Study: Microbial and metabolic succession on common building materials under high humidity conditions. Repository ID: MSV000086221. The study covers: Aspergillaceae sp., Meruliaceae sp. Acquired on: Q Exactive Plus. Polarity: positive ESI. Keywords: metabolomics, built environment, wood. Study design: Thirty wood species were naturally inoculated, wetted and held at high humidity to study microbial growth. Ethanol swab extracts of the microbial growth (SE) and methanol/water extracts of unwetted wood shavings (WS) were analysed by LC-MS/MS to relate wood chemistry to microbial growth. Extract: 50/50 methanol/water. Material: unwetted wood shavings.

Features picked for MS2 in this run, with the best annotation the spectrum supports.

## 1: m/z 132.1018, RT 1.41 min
61.0397=103,
69.0335=50 (C4H5O+),
69.0698=90 (C5H9+),
72.9370=346,
73.0647=62 (C4H9O+),
75.0095=43,
75.0260=77,
86.0963=1000 (C5H12N+),
87.0440=50 (C4H7O2+),
87.0996=55,
105.0697=45,
113.9636=246,
115.9638=70,
132.1018=50 (C6H14NO2+ (precursor))
ID: Likely formula C6H13NO2 ([M+H]+, ion C6H14NO2+). Likely class: Carboxylic acids and derivatives. Confidence 0.97.
Structure candidates for C6H13NO2 [M+H]+, most likely first: Leucine, CC(C)CC(N)C(=O)O: 0.24 | Isoleucine, CCC(C)C(N)C(=O)O: 0.11 | Norleucine, CCCCC(N)C(=O)O: 0.03 | none of these: 0.62

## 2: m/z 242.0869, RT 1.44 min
69.0334=70 (C4H5O+),
71.0127=92 (C3H3O2+),
73.0282=44 (C3H5O2+),
83.0126=235 (C4H3O2+),
87.0440=86 (C4H7O2+),
97.0283=151 (C5H5O2+),
99.0439=256 (C5H7O2+),
111.0075=206 (C5H3O3+),
115.0388=532 (C5H7O3+),
125.0232=1000 (C6H5O3+),
126.0265=41,
143.0337=410 (C6H7O4+),
161.0442=67 (C6H9O5+)
ID: Likely formula C7H12O8 ([M+NH4]+, ion C7H16NO8+). Confidence 0.97.

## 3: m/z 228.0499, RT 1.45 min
61.0284=161 (C2H5O2+),
69.0335=473 (C4H5O+),
73.0283=466 (C3H5O2+),
83.0125=256 (C4H3O2+),
85.0282=546 (C4H5O2+),
87.0439=546 (C4H7O2+),
97.0282=475 (C5H5O2+),
101.0231=1000 (C4H5O3+),
111.0074=365 (C5H3O3+),
111.0439=184 (C6H7O2+),
112.0392=140 (C5H6NO2+),
119.0338=255 (C4H7O4+),
122.0237=184 (C6H4NO2+),
129.0180=271 (C5H5O4+),
129.0543=203 (C6H9O3+),
139.0393=240 (C7H7O3+),
142.0863=159,
145.9295=333,
147.0283=278 (C5H7O5+),
157.0493=344 (C7H9O4+),
158.0450=181 (C6H8NO4+),
163.9401=312,
167.0340=156 (C8H7O4+),
168.0286=295 (C7H6NO4+),
175.0234=141 (C6H7O6+),
175.0600=164,
182.0441=241 (C8H8NO4+),
193.0696=223
ID: Ion formula C9H10NO6+; adduct and structure open. Confidence 0.99.

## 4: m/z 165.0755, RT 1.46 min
56.9424=57,
57.0337=47 (C3H5O+),
59.0494=395 (C3H7O+),
61.0284=50 (C2H5O2+),
69.0335=537 (C4H5O+),
71.0492=65 (C4H7O+),
73.0282=171 (C3H5O2+),
73.0648=1000 (C4H9O+),
74.9526=140,
83.0491=153 (C5H7O+),
85.0283=140 (C4H5O2+),
87.0438=222 (C4H7O2+),
90.9473=52,
97.0284=130 (C5H5O2+),
101.0596=222 (C5H9O2+),
105.0332=68,
111.0020=210,
111.0438=46 (C6H7O2+),
118.9428=169,
120.0074=74,
123.0438=48,
124.9564=185,
124.9995=54,
134.0048=127,
142.9667=136,
146.0808=49,
146.9735=67,
147.0442=79
ID: Likely formula C6H12O5 ([M+H]+, ion C6H13O5+). Confidence 0.93.
Structure candidates for C6H12O5 [M+H]+, most likely first: 2-o-methylxylose, COC(C=O)C(O)C(O)CO: 0.04 | 3,3,4-trihydroxy-2-methoxypentanal, COC(C=O)C(O)(O)C(C)O: 0.03 | 3-O-Methyl-xylose, COC(C(O)C=O)C(O)CO: 0.03 | COC(C(=O)O)C(O)C(C)O (in silico): 0.03 | none of these: 0.87

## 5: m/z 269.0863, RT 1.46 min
57.0338=505 (C3H5O+),
59.0494=60 (C3H7O+),
69.0332=55 (C4H5O+),
71.0254=57,
73.0644=81 (C4H9O+),
75.0438=383 (C3H7O2+),
85.0283=303 (C4H5O2+),
93.0545=310 (C3H9O3+),
97.0282=82 (C5H5O2+),
136.0618=114,
141.0181=1000 (C6H5O4+),
159.0285=113 (C6H7O5+),
163.0751=86,
177.0909=399,
191.0246=80,
195.1017=392
ID: Likely formula C9H16O9 ([M+H]+, ion C9H17O9+). Confidence 0.97.
Structure candidates for C9H16O9 [M+H]+, most likely first: O=C(O)C1OC(OCC(O)CO)C(O)C(O)C1O (in silico): 0.06 | O=C(O)C1OC(OC(CO)CO)C(O)C(O)C1O (in silico): 0.05 | none of these: 0.89

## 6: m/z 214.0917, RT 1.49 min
57.0336=220 (C3H5O+),
67.0541=69 (C5H7+),
69.0336=370 (C4H5O+),
71.0127=84 (C3H3O2+),
73.0285=548 (C3H5O2+),
77.0385=73,
81.0696=82,
85.0283=529 (C4H5O2+),
86.0601=64,
87.0442=176 (C4H7O2+),
95.0854=60,
96.9609=96,
97.0283=429 (C5H5O2+),
103.0389=73 (C4H7O3+),
109.1015=65,
115.0389=1000 (C5H7O3+),
125.0230=227 (C6H5O3+),
126.9709=61,
128.9506=166,
129.9948=398,
133.0494=984 (C5H9O4+),
141.0004=212,
141.0657=95,
145.9898=258,
154.9666=78,
169.0968=102,
173.9854=108,
197.0925=97
ID: Likely formula C6H12O7 ([M+NH4]+, ion C6H16NO7+). Confidence 0.95.
Structure candidates for C6H12O7 [M+NH4]+, most likely first: Gluconic acid, O=C(O)C(O)C(O)C(O)C(O)CO: 0.47 | 1-(dioxiran-3-yl)pentane-1,2,3,4,5-pentol, OCC(O)C(O)C(O)C(O)C1OO1: 0.07 | 2,3,4,4,5-pentahydroxyhexanoic acid, CC(O)C(O)(O)C(O)C(O)C(=O)O: 0.06 | 2,3,4,4,6-pentahydroxyhexanoic acid, O=C(O)C(O)C(O)C(O)(O)CCO: 0.06 | none of these: 0.34

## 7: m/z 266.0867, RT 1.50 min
57.0337=182 (C3H5O+),
69.0334=135 (C4H5O+),
85.0282=187 (C4H5O2+),
97.0286=196 (C5H5O2+),
98.0237=488 (C4H4NO2+),
103.0389=216 (C4H7O3+),
111.0439=216 (C6H7O2+),
112.0392=131 (C5H6NO2+),
129.0544=249 (C6H9O3+),
138.0554=180 (C7H8NO2+),
144.0290=1000 (C5H6NO4+),
147.0650=205 (C6H11O4+),
148.0391=649 (C8H6NO2+),
151.0391=371 (C8H7O3+),
154.0495=225 (C7H8NO3+),
158.0447=473 (C6H8NO4+),
166.0497=307 (C8H8NO3+),
172.0601=150 (C7H10NO4+),
177.0903=151,
182.0446=221 (C8H8NO4+),
184.0604=248 (C8H10NO4+),
194.0445=283 (C9H8NO4+),
202.0702=218 (C8H12NO5+),
212.0554=696 (C9H10NO5+),
220.0818=155 (C8H14NO6+),
230.0662=158 (C9H12NO6+),
248.0759=382 (C9H14NO7+),
266.0868=382 (C9H16NO8+ (precursor))
ID: Likely formula C9H15NO8 ([M+H]+, ion C9H16NO8+). Confidence 0.93.

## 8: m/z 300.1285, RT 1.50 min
57.0337=743 (C3H5O+),
69.0335=178 (C4H5O+),
71.0126=45 (C3H3O2+),
71.0490=115 (C4H7O+),
73.0282=98 (C3H5O2+),
75.0440=335 (C3H7O2+),
85.0282=356 (C4H5O2+),
87.0438=45 (C4H7O2+),
93.0544=195 (C3H9O3+),
97.0283=514 (C5H5O2+),
99.0439=182 (C5H7O2+),
103.0388=1000 (C4H7O3+),
113.0233=86 (C5H5O3+),
115.0387=51 (C5H7O3+),
131.0342=44 (C5H7O4+),
141.0180=136 (C6H5O4+),
169.0497=46 (C8H9O4+)
ID: Likely formula C10H18O9 ([M+NH4]+, ion C10H22NO9+). Confidence 0.97.

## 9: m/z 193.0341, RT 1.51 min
59.0492=558 (C3H7O+),
69.0335=842 (C4H5O+),
73.0283=688 (C3H5O2+),
83.0126=530 (C4H3O2+),
85.0283=530 (C4H5O2+),
87.0438=379 (C4H7O2+),
97.0282=489 (C5H5O2+),
98.9751=109,
101.0231=1000 (C4H5O3+),
107.9596=301,
111.0077=436 (C5H3O3+),
111.0439=357,
116.9629=119,
118.0101=113,
127.0147=106,
128.9856=108,
129.0177=385 (C5H5O4+),
129.9948=231,
133.0646=239,
135.0437=128,
139.0022=361,
139.0385=124,
141.0123=313,
146.9736=357,
147.0434=118,
161.0592=234,
164.9845=409,
165.0539=119
ID: Ion formula C6H9O7+; adduct and structure open. Confidence 1.00.
Structure candidates for C6H8O7 [M+H]+, most likely first: Glucaro-1,4-lactone, O=C1OC(C(O)C(=O)O)C(O)C1O: 0.32 | 2,3,4-trihydroxy-4-[(2R)-3-oxooxiran-2-yl]butanoic acid, O=C(O)C(O)C(O)C(O)C1OC1=O: 0.06 | none of these: 0.62

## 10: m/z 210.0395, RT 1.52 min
59.0492=125,
69.0334=369 (C4H5O+),
83.0490=101,
85.0283=132 (C4H5O2+),
87.0438=302,
95.0852=96,
97.0281=417 (C5H5O2+),
99.0440=99,
101.0233=150 (C4H5O3+),
105.0335=280 (C7H5O+),
111.0075=348 (C5H3O3+),
111.0438=393 (C6H7O2+),
115.0387=129,
125.0231=101 (C6H5O3+),
126.9702=120,
127.0385=115 (C6H7O3+),
129.0178=1000 (C5H5O4+),
138.0548=901 (C7H8NO2+),
139.0023=507,
139.0388=552 (C7H7O3+),
144.9574=98,
149.0594=769,
157.0130=266 (C6H5O5+),
157.0494=140,
164.0703=125,
167.0337=293 (C8H7O4+),
175.0601=407,
177.0547=265
ID: Ion formula C9H8NO5+; adduct and structure open. Another ion of the same compound would help confirm this. Confidence 0.95.

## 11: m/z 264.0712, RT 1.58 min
57.0336=47 (C3H5O+),
84.0442=43 (C4H6NO+),
103.0389=95 (C4H7O3+),
111.0441=42 (C6H7O2+),
122.0235=130 (C6H4NO2+),
130.0501=50 (C5H8NO3+),
136.0392=139 (C7H6NO2+),
138.0549=760 (C7H8NO2+),
139.0391=52 (C7H7O3+),
154.0498=62 (C7H8NO3+),
158.0445=207 (C6H8NO4+),
164.0341=41 (C8H6NO3+),
167.0337=114 (C8H7O4+),
168.0289=1000 (C7H6NO4+),
174.0399=45 (C6H8NO5+),
182.0447=681 (C8H8NO4+),
200.0552=240 (C8H10NO5+),
210.0390=80 (C9H8NO5+),
228.0501=317 (C9H10NO6+)
ID: Likely formula C9H13NO8 ([M+H]+, ion C9H14NO8+). Likely class: Carboxylic acids and derivatives. Confidence 0.97.

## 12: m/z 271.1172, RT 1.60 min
113.9637=243,
119.0489=289 (C8H7O+),
137.0597=1000 (C8H9O2+),
138.0635=41,
139.0502=126,
147.0439=669 (C9H7O2+),
158.0122=56,
179.0697=99 (C10H11O3+),
183.9459=42,
201.9566=148
ID: Likely formula C13H18O6 ([M+H]+, ion C13H19O6+). Confidence 0.96.

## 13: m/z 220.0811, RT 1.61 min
55.0543=86 (C4H7+),
57.0700=107 (C4H9+),
74.0599=88 (C3H8NO+),
84.0442=238 (C4H6NO+),
85.0282=226 (C4H5O2+),
89.0596=480 (C4H9O2+),
97.0284=96 (C5H5O2+),
102.0548=83 (C4H8NO2+),
107.9967=270,
113.0229=107 (C5H5O3+),
117.0021=229,
128.0339=85 (C5H6NO3+),
128.0704=216 (C6H10NO2+),
130.9998=225,
132.0073=82,
147.0437=94,
150.0181=208 (C7H4NO3+),
155.9507=114,
156.0651=1000 (C7H10NO3+),
163.0258=101,
167.0339=105 (C8H7O4+),
172.9754=257,
174.0393=837 (C6H8NO5+),
174.0757=542 (C7H12NO4+),
190.9863=105,
202.0707=105 (C8H12NO5+),
205.1585=279,
220.0815=302 (C8H14NO6+ (precursor))
ID: Ion formula C8H14NO6+; adduct and structure open. Likely class: Carboxylic acids and derivatives. Confidence 1.00.

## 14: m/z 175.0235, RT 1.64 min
68.9971=522 (C3HO2+),
69.0335=121 (C4H5O+),
78.9970=42,
83.0127=183 (C4H3O2+),
83.0488=93,
84.9596=164,
85.0284=176 (C4H5O2+),
86.9912=45,
87.0439=108 (C4H7O2+),
95.9966=149,
96.0330=53,
97.0282=103 (C5H5O2+),
101.0232=157 (C4H5O3+),
105.0019=116,
106.9919=58,
111.0076=687 (C5H3O3+),
111.0438=101,
115.0389=115,
117.0018=53,
128.0704=310,
129.0182=574 (C5H5O4+),
139.0025=1000,
140.0056=97,
156.0655=109,
157.0129=45 (C6H5O5+),
158.0811=107,
161.0471=107,
172.9756=107
ID: Ion formula C6H7O6+; adduct and structure open. Confidence 1.00.
Structure candidates, most likely first: Citric acid, O=C(O)CC(O)(CC(=O)O)C(=O)O as [M+H-H2O]+: 0.13 | 3,4-dihydroxyhexa-2,4-dienedioic acid, O=C(O)C=C(O)C(O)=CC(=O)O as [M+H]+: 0.12 | Aconitic acid, O=C(O)C=C(CC(=O)O)C(=O)O as [M+H]+: 0.05 | none of these: 0.70

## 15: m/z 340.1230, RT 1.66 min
53.0043=47,
57.0337=79 (C3H5O+),
69.0334=138 (C4H5O+),
71.0128=968 (C3H3O2+),
71.0491=53 (C4H7O+),
83.0491=847 (C5H7O+),
85.0283=1000 (C4H5O2+),
95.0490=63 (C6H7O+),
97.0284=73 (C5H5O2+),
97.0645=322 (C6H9O+),
99.0441=91 (C5H7O2+),
111.0438=580 (C6H7O2+),
113.0232=110 (C5H5O3+),
117.1218=60,
123.0441=282 (C7H7O2+),
127.0386=102 (C6H7O3+),
129.0188=51 (C5H5O4+),
129.0552=63 (C6H9O3+),
130.0498=92,
141.0180=79 (C6H5O4+),
143.0701=244 (C7H11O3+),
157.0491=770 (C7H9O4+),
171.0652=769 (C8H11O4+),
175.0592=64 (C7H11O5+),
259.8473=55,
321.1444=240
ID: Ion formula probably C12H22NO10+. Confidence 0.76.

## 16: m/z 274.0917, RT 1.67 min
84.0443=223 (C4H6NO+),
97.0283=659 (C5H5O2+),
109.0283=120 (C6H5O2+),
114.0548=126 (C5H8NO2+),
130.0497=1000 (C5H8NO3+),
142.0497=117 (C6H8NO3+),
154.0497=70 (C7H8NO3+),
164.0703=93 (C9H10NO2+),
192.0652=276 (C10H10NO3+),
226.0707=109 (C10H12NO5+),
238.0706=566 (C11H12NO5+),
256.0813=90 (C11H14NO6+)
ID: Ion formula C11H16NO7+; adduct and structure open. Likely class: Carboxylic acids and derivatives. Confidence 0.99.
Structure candidates for C11H17NO8 [M+H-H2O]+, most likely first: N-Fructosyl pyroglutamate, O=C(O)C1CCC(=O)N1CC1(O)OC(CO)C(O)C1O: 0.12 | O=C(O)C1CCC(=O)N1CC1(O)OCC(O)C(O)C1O: 0.07 | O=C(CN1C(=O)CCC1C(=O)O)C(O)C(O)C(O)CO: 0.04 | none of these: 0.77

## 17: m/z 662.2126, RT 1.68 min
67.0542=57 (C5H7+),
69.0336=219 (C4H5O+),
71.0127=558 (C3H3O2+),
71.0491=190 (C4H7O+),
81.0331=94 (C5H5O+),
83.0489=1000 (C5H7O+),
85.0283=786 (C4H5O2+),
95.0493=163 (C6H7O+),
97.0282=239 (C5H5O2+),
97.0646=216 (C6H9O+),
99.0437=57 (C5H7O2+),
111.0439=739 (C6H7O2+),
113.0233=182 (C5H5O3+),
125.0594=141 (C7H9O2+),
127.0389=138 (C6H7O3+),
129.0544=272 (C6H9O3+),
135.0438=92 (C8H7O2+),
139.0387=134 (C7H7O3+),
141.0179=171 (C6H5O4+),
143.0702=256 (C7H11O3+),
153.0545=133 (C8H9O3+),
157.0492=498 (C7H9O4+),
171.0648=873 (C8H11O4+),
209.0442=135 (C10H9O5+),
223.0601=104 (C11H11O5+),
241.0700=351 (C11H13O6+),
259.0802=246 (C11H15O7+),
305.0856=107 (C12H17O9+)
ID: Likely formula C24H36O20 ([M+NH4]+, ion C24H40NO20+). Likely class: Organooxygen compounds. Confidence 0.91.

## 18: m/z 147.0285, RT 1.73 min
61.0285=77 (C2H5O2+),
68.9971=847 (C3HO2+),
74.0599=171,
87.0075=303 (C3H3O3+),
100.0756=86,
111.0075=585 (C5H3O3+),
129.0180=1000 (C5H5O4+),
130.0214=53
ID: Ion formula C5H7O5+; adduct and structure open. Possibly formed in the source. Confidence 1.00.

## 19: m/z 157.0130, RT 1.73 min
68.9971=652 (C3HO2+),
69.0700=63,
97.0648=40,
111.0076=684 (C5H3O3+),
112.0110=54,
115.9640=93,
139.0025=1000,
140.0057=70
ID: Ion formula C6H5O5+; adduct and structure open. Possibly formed in the source. Confidence 1.00.

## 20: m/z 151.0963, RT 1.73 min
59.0494=71 (C3H7O+),
73.0648=1000 (C4H9O+),
89.0596=680 (C4H9O2+),
91.0542=48,
93.0699=133,
107.0854=92,
109.0647=60,
117.0909=196,
133.1013=55,
135.1015=413
ID: Likely formula C6H14O4 ([M+H]+, ion C6H15O4+). Likely class: Organooxygen compounds. Confidence 0.97.
Structure candidates for C6H14O4 [M+H]+, most likely first: Triethylene glycol, OCCOCCOCCO: 0.37 | 1-ethoxy-2-(2-hydroperoxyethoxy)ethane, CCOCCOCCOO: 0.13 | none of these: 0.50

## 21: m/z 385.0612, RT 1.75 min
68.9970=72 (C3HO2+),
111.0075=500 (C5H3O3+),
129.0181=1000 (C5H5O4+),
139.0024=700,
147.0282=103 (C5H7O5+),
157.0132=174 (C6H5O5+),
175.0239=91 (C6H7O6+),
203.0191=49 (C7H7O7+)
ID: Ion formula C12H17O14+; adduct and structure open. Confidence 1.00.
Structure candidates, most likely first: Citric acid, O=C(O)CC(O)(CC(=O)O)C(=O)O as [2M+H]+: 0.30 | O=C(O)CC(O)(CC(=O)OC(C(=O)O)C(O)C(O)C(O)C(=O)O)C(=O)O as [M+H]+: 0.15 | 2-[(3R)-3,5,5-trihydroxy-2-oxooxolan-3-yl]acetic acid, O=C(O)CC1(O)CC(O)(O)OC1=O as [2M+H]+: 0.04 | none of these: 0.51

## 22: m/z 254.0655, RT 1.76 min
60.0808=51,
85.0283=749 (C4H5O2+),
113.9635=356,
124.0391=1000 (C6H6NO2+),
130.0498=448 (C5H8NO3+),
131.0335=117 (C5H7O4+),
131.0533=41,
149.0597=152 (C9H9O2+),
153.0542=117 (C8H9O3+),
153.0656=41,
155.0334=49 (C7H7O4+),
195.0651=104 (C10H11O4+),
197.0548=49,
218.1536=113,
254.0648=208 (C11H12NO6+ (precursor))
ID: Ion formula C11H12NO6+; adduct and structure open. Confidence 0.96.
Structure candidates for C11H12NO6 [M]+, most likely first: O=C(O)CCC(C(=O)O)[n+]1cccc(C(=O)O)c1 (in silico): 0.09 | O=C(O)CCC(C(=O)O)[n+]1ccc(C(=O)O)cc1 (in silico): 0.06 | none of these: 0.85
